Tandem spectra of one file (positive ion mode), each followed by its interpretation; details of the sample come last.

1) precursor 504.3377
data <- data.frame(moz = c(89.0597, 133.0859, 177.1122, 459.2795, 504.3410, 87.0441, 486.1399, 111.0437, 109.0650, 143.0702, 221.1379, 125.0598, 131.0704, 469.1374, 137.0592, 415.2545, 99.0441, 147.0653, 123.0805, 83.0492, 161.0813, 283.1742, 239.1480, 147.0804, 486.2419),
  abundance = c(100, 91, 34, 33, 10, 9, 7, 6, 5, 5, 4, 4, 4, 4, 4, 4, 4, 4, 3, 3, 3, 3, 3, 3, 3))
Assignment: C22H50NO11+; most likely C22H46O11 as [M+NH4]+. No structure assigned. Class: Organooxygen compounds. Eluted at 4.1 min.
Peak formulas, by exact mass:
  87.0441 C4H7O2+
  89.0597 C4H9O2+
  109.0650 C7H9O+
  111.0437 C6H7O2+
  143.0702 C7H11O3+
  177.1122 C8H17O4+
  221.1379 C10H21O5+
  459.2795 C20H43O11+ loss of C2H7N
  504.3410 precursor
Ranked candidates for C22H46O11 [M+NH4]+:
  CCOCCOCCOCCOCCOCCOCCOCCOCCOCCOCCO 0.57
  OCCOCCOCCOCCOCCCCOCCOCCOCCOCCOCCO 0.03
  not listed 0.40

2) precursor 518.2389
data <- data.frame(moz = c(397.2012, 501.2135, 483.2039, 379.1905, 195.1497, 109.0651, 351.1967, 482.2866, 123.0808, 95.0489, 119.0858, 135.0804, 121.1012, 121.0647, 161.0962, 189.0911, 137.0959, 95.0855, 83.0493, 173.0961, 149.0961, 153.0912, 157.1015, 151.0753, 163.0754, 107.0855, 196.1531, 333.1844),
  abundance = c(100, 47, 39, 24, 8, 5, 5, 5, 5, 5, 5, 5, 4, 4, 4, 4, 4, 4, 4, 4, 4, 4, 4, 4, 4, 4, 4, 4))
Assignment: C27H36NO9+; most likely C27H32O9 as [M+NH4]+. No structure assigned. Eluted at 5.8 min.
Peak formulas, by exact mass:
  95.0489 C6H7O+
  109.0651 C7H9O+
  119.0858 C9H11+
  121.0647 C8H9O+
  135.0804 C9H11O+
  161.0962 C11H13O+
  189.0911 C12H13O2+
  379.1905 C24H27O4+
  397.2012 C24H29O5+
  501.2135 C27H33O9+ loss of NH3

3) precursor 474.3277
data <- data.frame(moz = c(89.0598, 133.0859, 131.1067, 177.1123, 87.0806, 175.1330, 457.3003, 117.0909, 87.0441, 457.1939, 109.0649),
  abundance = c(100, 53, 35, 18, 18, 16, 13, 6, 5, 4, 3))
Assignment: C21H48NO10+; most likely C21H44O10 as [M+NH4]+. No structure assigned. Eluted at 5.8 min.
Peak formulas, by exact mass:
  87.0441 C4H7O2+
  87.0806 C5H11O+
  89.0598 C4H9O2+
  117.0909 C6H13O2+
  131.1067 C7H15O2+
  175.1330 C9H19O3+
  177.1123 C8H17O4+
  457.3003 C21H45O10+ loss of NH3
Ranked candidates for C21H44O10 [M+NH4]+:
  CCCOCCOCCOCCOCCOCCOCCOCCOCCOCCO 0.44
  CC(C)OCCOCCOCCOCCOCCOCCOCCOCCOCCO 0.14
  CC(C)C(O)COCCOCCOCCOCCOCCOCCOCCOCCO 0.04
  not listed 0.38

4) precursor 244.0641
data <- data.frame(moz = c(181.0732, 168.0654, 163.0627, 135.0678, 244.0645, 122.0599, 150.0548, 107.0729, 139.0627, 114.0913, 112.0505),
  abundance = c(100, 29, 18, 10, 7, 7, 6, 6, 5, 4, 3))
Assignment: Level 4: C10H13NO4S | [M+H]+. Eluted at 1.0 min.
Peak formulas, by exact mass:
  122.0599 C7H8NO+
  135.0678 C8H9NO+•
  150.0548 C8H8NO2+ loss of C2H6O2S
  163.0627 C9H9NO2+•
  168.0654 C8H10NO3+ loss of C2H4OS
  181.0732 C9H11NO3+•
  244.0645 precursor

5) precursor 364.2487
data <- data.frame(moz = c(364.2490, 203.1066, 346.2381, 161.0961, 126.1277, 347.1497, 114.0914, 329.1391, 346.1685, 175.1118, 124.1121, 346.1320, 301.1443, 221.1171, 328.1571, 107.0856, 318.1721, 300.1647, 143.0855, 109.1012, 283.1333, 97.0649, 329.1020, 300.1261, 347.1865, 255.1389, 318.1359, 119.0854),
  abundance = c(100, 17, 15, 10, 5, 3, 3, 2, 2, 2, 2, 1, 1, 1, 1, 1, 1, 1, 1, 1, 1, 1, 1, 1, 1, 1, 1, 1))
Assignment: Ion formula C21H34NO4+; adduct and structure open. Eluted at 5.3 min.
Peak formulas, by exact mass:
  97.0649 C6H9O+
  107.0856 C8H11+
  109.1012 C8H13+
  114.0914 C6H12NO+
  119.0854 C9H11+
  124.1121 C8H14N+
  126.1277 C8H16N+
  143.0855 C11H11+
  161.0961 C11H13O+
  175.1118 C12H15O+
  203.1066 C13H15O2+
  221.1171 C13H17O3+
  346.2381 C21H32NO3+ loss of H2O
  364.2490 precursor

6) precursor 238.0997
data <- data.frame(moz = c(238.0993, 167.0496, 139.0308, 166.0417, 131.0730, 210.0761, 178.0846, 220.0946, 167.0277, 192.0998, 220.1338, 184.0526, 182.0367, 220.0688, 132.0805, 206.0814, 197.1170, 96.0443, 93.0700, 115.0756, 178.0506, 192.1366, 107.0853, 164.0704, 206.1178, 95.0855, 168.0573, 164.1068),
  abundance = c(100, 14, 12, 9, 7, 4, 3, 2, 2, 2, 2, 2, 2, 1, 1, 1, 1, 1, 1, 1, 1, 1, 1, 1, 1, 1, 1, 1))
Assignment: Ion formula C13H17ClNO+; adduct and structure open. Eluted at 4.8 min.
Peak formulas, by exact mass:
  93.0700 C7H9+
  95.0855 C7H11+
  96.0443 C5H6NO+
  107.0853 C8H11+
  131.0730 C9H9N+•
  132.0805 C9H10N+
  139.0308 C8H8Cl+ loss of C5H9NO
  164.1068 C10H14NO+ loss of C3H3Cl
  166.0417 C9H9ClN+ loss of C4H8O
  167.0496 C9H10ClN+•
  168.0573 C9H11ClN+ loss of C4H6O
  182.0367 C9H9ClNO+ loss of C4H8
  184.0526 C9H11ClNO+ loss of C4H6
  238.0993 precursor

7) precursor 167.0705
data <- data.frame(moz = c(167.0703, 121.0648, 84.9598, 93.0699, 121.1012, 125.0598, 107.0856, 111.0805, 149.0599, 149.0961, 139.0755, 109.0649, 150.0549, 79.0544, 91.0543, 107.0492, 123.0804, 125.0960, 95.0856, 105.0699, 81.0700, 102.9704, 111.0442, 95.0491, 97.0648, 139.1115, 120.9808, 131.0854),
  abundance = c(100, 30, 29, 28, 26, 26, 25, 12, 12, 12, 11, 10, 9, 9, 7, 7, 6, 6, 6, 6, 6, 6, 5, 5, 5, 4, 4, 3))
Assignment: Ion formula C9H11O3+; adduct and structure open. Eluted at 4.7 min.
Peak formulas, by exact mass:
  79.0544 C6H7+ loss of C3H4O3
  81.0700 C6H9+ loss of C3H2O3
  91.0543 C7H7+ loss of C2H4O3
  93.0699 C7H9+ loss of C2H2O3
  95.0491 C6H7O+ loss of C3H4O2
  95.0856 C7H11+ loss of C2O3
  97.0648 C6H9O+ loss of C3H2O2
  105.0699 C8H9+ loss of CH2O3
  107.0492 C7H7O+ loss of C2H4O2
  109.0649 C7H9O+ loss of C2H2O2
  111.0442 C6H7O2+ loss of C3H4O
  111.0805 C7H11O+ loss of C2O2
  121.0648 C8H9O+ loss of CH2O2
  125.0598 C7H9O2+ loss of C2H2O
  139.0755 C8H11O2+ loss of CO
  149.0599 C9H9O2+ loss of H2O
  167.0703 precursor

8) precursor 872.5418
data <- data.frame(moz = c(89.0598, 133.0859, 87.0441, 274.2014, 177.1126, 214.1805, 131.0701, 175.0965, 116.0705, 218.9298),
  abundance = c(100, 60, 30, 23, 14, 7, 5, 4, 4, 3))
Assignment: Ion formula C38H82NO20+; adduct and structure open. Class: Organooxygen compounds. Eluted at 5.3 min.
Peak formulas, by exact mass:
  87.0441 C4H7O2+
  89.0598 C4H9O2+
  131.0701 C6H11O3+
  175.0965 C8H15O4+
  177.1126 C8H17O4+
  214.1805 C12H24NO2+
  274.2014 C14H28NO4+

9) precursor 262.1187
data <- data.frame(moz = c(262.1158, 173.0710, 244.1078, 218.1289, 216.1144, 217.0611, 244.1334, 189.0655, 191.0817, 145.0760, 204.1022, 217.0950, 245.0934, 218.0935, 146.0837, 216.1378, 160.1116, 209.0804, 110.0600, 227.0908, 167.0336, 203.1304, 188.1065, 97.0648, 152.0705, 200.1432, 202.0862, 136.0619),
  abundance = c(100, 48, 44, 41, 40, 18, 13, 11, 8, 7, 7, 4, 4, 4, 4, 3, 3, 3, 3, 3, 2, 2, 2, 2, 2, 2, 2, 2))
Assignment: C13H16N3O3+; most likely C13H15N3O3 as [M+H]+. No structure assigned. Eluted at 2.2 min.
Peak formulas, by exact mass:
  97.0648 C6H9O+
  110.0600 C6H8NO+
  145.0760 C9H9N2+
  152.0705 C8H10NO2+
  160.1116 C11H14N+
  173.0710 C10H9N2O+ loss of C3H7NO2
  188.1065 C12H14NO+ loss of CH2N2O2
  189.0655 C10H9N2O2+ loss of C3H7NO
  191.0817 C10H11N2O2+ loss of C3H5NO
  202.0862 C12H12NO2+ loss of CH4N2O
  204.1022 C12H14NO2+ loss of CH2N2O
  217.0611 C11H9N2O3+ loss of C2H7N
  218.1289 C12H16N3O+ loss of CO2
  244.1078 C13H14N3O2+ loss of H2O
  262.1158 precursor

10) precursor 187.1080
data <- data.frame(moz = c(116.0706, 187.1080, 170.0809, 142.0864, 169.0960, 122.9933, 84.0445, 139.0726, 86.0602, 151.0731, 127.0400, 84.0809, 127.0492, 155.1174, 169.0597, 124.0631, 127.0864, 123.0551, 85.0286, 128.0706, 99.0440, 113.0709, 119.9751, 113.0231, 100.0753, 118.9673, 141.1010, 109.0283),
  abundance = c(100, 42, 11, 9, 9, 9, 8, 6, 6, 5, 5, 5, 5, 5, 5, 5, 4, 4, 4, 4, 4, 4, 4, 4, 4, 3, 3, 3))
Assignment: C8H15N2O3+; most likely C8H14N2O3 as [M+H]+. No structure assigned. Eluted at 0.9 min.
Peak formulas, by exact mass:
  84.0445 C4H6NO+
  84.0809 C5H10N+
  85.0286 C4H5O2+
  86.0602 C4H8NO+
  99.0440 C5H7O2+ loss of C3H8N2O
  113.0709 C5H9N2O+ loss of C3H6O2
  116.0706 C5H10NO2+ loss of C3H5NO
  123.0551 C6H7N2O+ loss of C2H8O2
  127.0400 C6H7O3+ loss of C2H8N2
  127.0864 C6H11N2O+ loss of C2H4O2
  128.0706 C6H10NO2+ loss of C2H5NO
  142.0864 C7H12NO2+ loss of CH3NO
  170.0809 C8H12NO3+ loss of NH3
  187.1080 precursor
Ranked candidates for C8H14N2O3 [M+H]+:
  Alanyl-proline, CC(N)C(=O)N1CCCC1C(=O)O 0.42
  not listed 0.58

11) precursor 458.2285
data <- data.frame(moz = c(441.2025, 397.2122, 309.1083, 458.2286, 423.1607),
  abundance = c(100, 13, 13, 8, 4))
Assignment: Best ion formula, uncertain: C24H32N3O6+. Eluted at 5.8 min.
Peak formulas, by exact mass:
  309.1083 C14H17N2O6+
  397.2122 C23H29N2O4+ loss of CH3NO2
  441.2025 C24H29N2O6+ loss of NH3
  458.2286 precursor

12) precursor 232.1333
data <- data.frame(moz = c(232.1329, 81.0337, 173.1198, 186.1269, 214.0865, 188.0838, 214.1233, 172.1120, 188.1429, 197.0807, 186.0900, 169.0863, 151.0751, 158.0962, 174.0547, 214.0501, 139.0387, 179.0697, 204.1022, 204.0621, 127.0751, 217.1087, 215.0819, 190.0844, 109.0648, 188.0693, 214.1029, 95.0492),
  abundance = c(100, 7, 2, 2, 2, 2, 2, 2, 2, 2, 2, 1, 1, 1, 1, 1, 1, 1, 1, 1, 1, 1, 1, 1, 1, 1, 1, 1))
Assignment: Ion formula C14H18NO2+; adduct and structure open. Eluted at 2.8 min.
Peak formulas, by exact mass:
  81.0337 C5H5O+
  95.0492 C6H7O+
  109.0648 C7H9O+
  127.0751 C7H11O2+
  151.0751 C9H11O2+ loss of C5H7N
  158.0962 C11H12N+ loss of C3H6O2
  172.1120 C12H14N+ loss of C2H4O2
  173.1198 C12H15N+•
  174.0547 C10H8NO2+ loss of C4H10
  186.1269 C13H16N+ loss of CH2O2
  188.0838 C12H12O2+•
  188.1429 C13H18N+ loss of CO2
  204.1022 C12H14NO2+ loss of C2H4
  214.1233 C14H16NO+ loss of H2O
  232.1329 precursor

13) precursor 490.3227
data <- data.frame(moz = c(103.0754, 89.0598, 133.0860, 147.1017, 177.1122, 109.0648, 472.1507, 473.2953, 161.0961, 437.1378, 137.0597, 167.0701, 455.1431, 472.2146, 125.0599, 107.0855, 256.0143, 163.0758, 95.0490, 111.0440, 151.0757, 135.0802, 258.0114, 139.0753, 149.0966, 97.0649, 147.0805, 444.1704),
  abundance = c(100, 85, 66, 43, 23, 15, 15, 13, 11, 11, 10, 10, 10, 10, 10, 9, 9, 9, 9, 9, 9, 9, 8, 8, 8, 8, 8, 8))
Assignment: C21H48NO11+; most likely C21H44O11 as [M+NH4]+. No structure assigned. Eluted at 4.7 min.
Peak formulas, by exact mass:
  89.0598 C4H9O2+
  95.0490 C6H7O+
  97.0649 C6H9O+
  103.0754 C5H11O2+
  107.0855 C8H11+
  109.0648 C7H9O+
  111.0440 C6H7O2+
  125.0599 C7H9O2+
  135.0802 C9H11O+
  137.0597 C8H9O2+
  139.0753 C8H11O2+
  147.0805 C10H11O+
  147.1017 C7H15O3+
  149.0966 C10H13O+
  151.0757 C9H11O2+
  161.0961 C11H13O+
  163.0758 C10H11O2+
  167.0701 C9H11O3+
  177.1122 C8H17O4+
  473.2953 C21H45O11+ loss of NH3
Ranked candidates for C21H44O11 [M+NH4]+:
  COCCOCCOCCOCCOCCOCCOCCOCCOCCOCCO 0.47
  not listed 0.53

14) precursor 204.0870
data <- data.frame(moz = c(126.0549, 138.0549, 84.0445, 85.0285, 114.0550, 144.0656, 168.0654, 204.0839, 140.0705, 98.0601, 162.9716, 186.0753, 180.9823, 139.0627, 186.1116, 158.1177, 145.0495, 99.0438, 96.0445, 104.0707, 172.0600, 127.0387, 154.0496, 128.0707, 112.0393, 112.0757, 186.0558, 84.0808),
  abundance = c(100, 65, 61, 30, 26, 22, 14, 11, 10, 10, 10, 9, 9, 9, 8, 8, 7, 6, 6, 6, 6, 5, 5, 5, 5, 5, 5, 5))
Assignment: Ion formula C8H14NO5+; adduct and structure open. Eluted at 0.9 min.
Peak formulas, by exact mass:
  84.0445 C4H6NO+
  84.0808 C5H10N+
  85.0285 C4H5O2+
  96.0445 C5H6NO+
  98.0601 C5H8NO+
  99.0438 C5H7O2+
  104.0707 C4H10NO2+
  112.0393 C5H6NO2+ loss of C3H8O3
  112.0757 C6H10NO+ loss of C2H4O4
  114.0550 C5H8NO2+ loss of C3H6O3
  126.0549 C6H8NO2+ loss of C2H6O3
  127.0387 C6H7O3+ loss of C2H7NO2
  128.0707 C6H10NO2+ loss of C2H4O3
  138.0549 C7H8NO2+ loss of CH6O3
  140.0705 C7H10NO2+ loss of CH2O2 + H2O
  144.0656 C6H10NO3+ loss of C2H4O2
  145.0495 C6H9O4+ loss of C2H5NO
  154.0496 C7H8NO3+ loss of CH6O2
  168.0654 C8H10NO3+ loss of 2 H2O
  172.0600 C7H10NO4+ loss of CH4O
  186.0753 C8H12NO4+ loss of H2O

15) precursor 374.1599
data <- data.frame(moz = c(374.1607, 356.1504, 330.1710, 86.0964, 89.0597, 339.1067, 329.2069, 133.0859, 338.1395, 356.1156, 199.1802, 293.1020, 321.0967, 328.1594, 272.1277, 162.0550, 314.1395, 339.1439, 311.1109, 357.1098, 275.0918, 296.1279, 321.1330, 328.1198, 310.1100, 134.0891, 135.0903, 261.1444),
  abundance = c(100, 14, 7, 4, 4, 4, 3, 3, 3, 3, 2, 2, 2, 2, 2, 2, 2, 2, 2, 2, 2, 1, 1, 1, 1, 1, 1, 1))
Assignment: Best ion formula, uncertain: C20H24NO6+. Another ion of the same compound would help confirm this. Eluted at 3.3 min.
Peak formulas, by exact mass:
  86.0964 C5H12N+
  89.0597 C4H9O2+
  162.0550 C9H8NO2+
  272.1277 C16H18NO3+
  275.0918 C15H15O5+ loss of C5H9NO
  293.1020 C15H17O6+ loss of C5H7N
  296.1279 C18H18NO3+ loss of C2H6O3
  314.1395 C18H20NO4+ loss of C2H4O2
  321.1330 C17H21O6+ loss of C3H3N
  330.1710 C19H24NO4+ loss of CO2
  338.1395 C20H20NO4+ loss of 2 H2O
  356.1504 C20H22NO5+ loss of H2O
  374.1607 precursor

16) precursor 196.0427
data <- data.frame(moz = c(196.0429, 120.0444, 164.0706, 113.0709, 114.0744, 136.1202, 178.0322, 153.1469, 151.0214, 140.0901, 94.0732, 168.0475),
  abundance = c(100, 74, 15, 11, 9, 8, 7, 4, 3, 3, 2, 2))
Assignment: Ion formula C9H10NO2S+; adduct and structure open. Eluted at 5.7 min.
Peak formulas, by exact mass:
  120.0444 C7H6NO+ loss of C2H4OS
  164.0706 C9H10NO2+ loss of S
  178.0322 C9H8NOS+ loss of H2O
  196.0429 precursor

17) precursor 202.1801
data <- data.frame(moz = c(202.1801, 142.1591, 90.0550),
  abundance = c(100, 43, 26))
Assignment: C11H24NO2+; most likely C11H23NO2 as [M+H]+. No structure assigned. Eluted at 5.4 min.
Peak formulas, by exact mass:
  90.0550 C3H8NO2+
  142.1591 C9H20N+ loss of C2H4O2
  202.1801 precursor

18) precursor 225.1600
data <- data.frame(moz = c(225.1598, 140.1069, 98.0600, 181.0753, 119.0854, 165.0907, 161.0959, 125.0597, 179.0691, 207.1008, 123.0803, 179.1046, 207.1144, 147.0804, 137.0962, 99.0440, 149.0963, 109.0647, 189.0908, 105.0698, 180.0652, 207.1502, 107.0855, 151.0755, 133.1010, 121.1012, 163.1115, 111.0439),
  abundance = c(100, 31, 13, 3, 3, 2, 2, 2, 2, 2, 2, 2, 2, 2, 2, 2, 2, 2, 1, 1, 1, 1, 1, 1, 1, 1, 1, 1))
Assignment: C12H21N2O2+; most likely C12H20N2O2 as [M+H]+. No structure assigned. Eluted at 3.8 min.
Peak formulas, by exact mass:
  98.0600 C5H8NO+
  99.0440 C5H7O2+
  105.0698 C8H9+
  107.0855 C8H11+
  109.0647 C7H9O+
  119.0854 C9H11+
  125.0597 C7H9O2+
  137.0962 C9H13O+ loss of C3H8N2O
  140.1069 C8H14NO+ loss of C4H7NO
  147.0804 C10H11O+ loss of C2H10N2O
  149.0963 C10H13O+ loss of C2H8N2O
  151.0755 C9H11O2+ loss of C3H10N2
  161.0959 C11H13O+ loss of CH8N2O
  163.1115 C11H15O+ loss of CH6N2O
  165.0907 C10H13O2+ loss of C2H8N2
  207.1502 C12H19N2O+ loss of H2O
  225.1598 precursor
Ranked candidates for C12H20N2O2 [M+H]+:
  1-[4-(2-oxopyrrolidin-1-yl)butyl]pyrrolidin-2-one, O=C1CCCN1CCCCN1CCCC1=O 0.11
  N-[4-[[(E)-but-2-enoyl]amino]butyl]but-2-enamide, CC=CC(=O)NCCCCNC(=O)C=CC 0.06
  not listed 0.83

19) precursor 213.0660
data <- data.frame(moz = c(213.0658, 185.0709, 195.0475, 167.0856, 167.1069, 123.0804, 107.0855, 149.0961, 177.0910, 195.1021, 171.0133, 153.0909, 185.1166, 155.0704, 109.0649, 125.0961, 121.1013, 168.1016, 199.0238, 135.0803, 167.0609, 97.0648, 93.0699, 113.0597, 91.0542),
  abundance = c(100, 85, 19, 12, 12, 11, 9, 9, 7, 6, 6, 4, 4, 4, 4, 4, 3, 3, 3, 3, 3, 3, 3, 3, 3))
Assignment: C12H9N2O2+; most likely C12H8N2O2 as [M+H]+. No structure assigned. Eluted at 4.3 min.
Peak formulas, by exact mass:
  185.0709 C11H9N2O+ loss of CO
  213.0658 precursor
Ranked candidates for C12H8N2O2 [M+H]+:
  9H-pyrido[3,4-b]indole-3-carboxylic acid, O=C(O)c1cc2c(cn1)[nH]c1ccccc12 0.22
  not listed 0.78

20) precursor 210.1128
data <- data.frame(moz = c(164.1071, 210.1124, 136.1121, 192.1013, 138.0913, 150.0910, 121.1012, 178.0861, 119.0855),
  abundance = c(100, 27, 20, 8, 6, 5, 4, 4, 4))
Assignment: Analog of 2-Hydroxy-N-phenylpropanamide (CC(O)C(=O)Nc1ccccc1); mass difference +44.0262, +C2H4O. Ion C11H16NO3+, neutral C11H15NO3. Treat the relationship as a lead only. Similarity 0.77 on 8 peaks. Eluted at 5.1 min.
Peak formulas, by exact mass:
  138.0913 C8H12NO+ loss of C3H4O2
  150.0910 C9H12NO+ loss of C2H4O2
  164.1071 C10H14NO+ loss of CH2O2
  192.1013 C11H14NO2+ loss of H2O
  210.1124 precursor

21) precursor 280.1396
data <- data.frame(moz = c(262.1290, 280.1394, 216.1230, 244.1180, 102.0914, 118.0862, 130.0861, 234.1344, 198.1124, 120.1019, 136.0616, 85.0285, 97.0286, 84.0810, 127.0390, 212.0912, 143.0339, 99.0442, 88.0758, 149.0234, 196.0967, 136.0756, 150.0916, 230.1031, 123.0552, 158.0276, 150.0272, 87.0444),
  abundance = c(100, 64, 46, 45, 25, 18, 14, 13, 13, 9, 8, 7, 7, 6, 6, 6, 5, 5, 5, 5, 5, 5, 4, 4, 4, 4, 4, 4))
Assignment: C11H22NO7+; most likely C11H21NO7 as [M+H]+. No structure assigned. Class: Carboxylic acids and derivatives. Eluted at 0.9 min.
Peak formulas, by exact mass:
  84.0810 C5H10N+
  85.0285 C4H5O2+
  87.0444 C4H7O2+
  88.0758 C4H10NO+
  97.0286 C5H5O2+
  99.0442 C5H7O2+
  102.0914 C5H12NO+
  118.0862 C5H12NO2+
  120.1019 C5H14NO2+
  127.0390 C6H7O3+
  130.0861 C6H12NO2+
  136.0756 C8H10NO+
  143.0339 C6H7O4+
  149.0234 C8H5O3+
  150.0916 C9H12NO+
  196.0967 C10H14NO3+ loss of CH8O4
  198.1124 C10H16NO3+ loss of CH6O4
  212.0912 C10H14NO4+ loss of CH8O3
  216.1230 C10H18NO4+ loss of CH2O2 + H2O
  230.1031 C10H16NO5+ loss of CH6O2
  234.1344 C10H20NO5+ loss of CH2O2
  244.1180 C11H18NO5+ loss of 2 H2O
  262.1290 C11H20NO6+ loss of H2O
  280.1394 precursor
Ranked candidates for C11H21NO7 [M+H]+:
  N-(1-Deoxy-1-fructosyl)valine, CC(C)C(NCC1(O)OC(CO)C(O)C1O)C(=O)O 0.09
  N-(1-deoxy-fructopyranos-1-yl)-valine betaine, CC(C)C(NCC1(O)OCC(O)C(O)C1O)C(=O)O 0.07
  CC(C)C(NCC(=O)C(O)C(O)C(O)CO)C(=O)O 0.05
  CC(C)C(NC(C=O)C(O)C(O)C(O)CO)C(=O)O 0.04
  not listed 0.75

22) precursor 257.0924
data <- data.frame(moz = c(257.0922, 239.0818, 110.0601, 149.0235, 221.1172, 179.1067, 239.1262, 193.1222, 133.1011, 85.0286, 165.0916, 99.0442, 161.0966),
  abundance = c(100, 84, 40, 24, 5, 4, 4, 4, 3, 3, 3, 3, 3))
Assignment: C14H13N2O3+; most likely C14H12N2O3 as [M+H]+. No structure assigned. Eluted at 5.0 min.
Peak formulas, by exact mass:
  110.0601 C6H8NO+
  149.0235 C8H5O3+
  239.0818 C14H11N2O2+ loss of H2O
  257.0922 precursor

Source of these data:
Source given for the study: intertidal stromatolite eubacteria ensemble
Mass spectrometer: Q Exactive
Method: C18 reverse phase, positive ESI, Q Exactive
Material: pool water (dissolved organic matter)
Site: S5
Setting: stromatolite barrage pool
Title: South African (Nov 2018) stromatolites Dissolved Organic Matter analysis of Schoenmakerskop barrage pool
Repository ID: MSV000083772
